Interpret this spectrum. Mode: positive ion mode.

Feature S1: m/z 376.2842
57.034, 61 (C3H5O+); 62.060, 63; 67.055, 56 (C5H7+); 69.070, 51 (C5H9+); 79.054, 57 (C6H7+); 81.070, 100 (C6H9+); 85.065, 31 (C5H9O+); 91.054, 70 (C7H7+); 93.070, 71 (C7H9+); 95.085, 63 (C7H11+); 105.070, 57 (C8H9+); 107.085, 46 (C8H11+); 109.065, 42 (C7H9O+); 111.080, 39 (C7H11O+); 117.070, 70 (C9H9+); 119.085, 69 (C9H11+); 121.101, 47 (C9H13+); 129.070, 55 (C10H9+); 131.086, 76 (C10H11+); 133.065, 39 (C9H9O+); 133.101, 43 (C10H13+); 141.070, 44 (C11H9+); 143.085, 62 (C11H11+); 145.101, 55 (C11H13+); 157.101, 34 (C12H13+); 159.117, 40 (C12H15+); 183.117, 50 (C14H15+); 217.159, 32 (C15H21O+)
ID: Ion formula C23H38NO3+; adduct and structure open. Estimated probability 1.00. Eluted at 4.9 min.

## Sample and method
Source given for the study: environmental samples
MS platform: Q Exactive
Study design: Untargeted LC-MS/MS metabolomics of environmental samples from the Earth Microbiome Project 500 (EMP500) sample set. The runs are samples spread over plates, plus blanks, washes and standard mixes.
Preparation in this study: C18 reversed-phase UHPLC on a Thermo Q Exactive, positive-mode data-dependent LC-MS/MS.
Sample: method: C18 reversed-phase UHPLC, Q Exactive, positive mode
Title: EMP 500 Metabolomics
MassIVE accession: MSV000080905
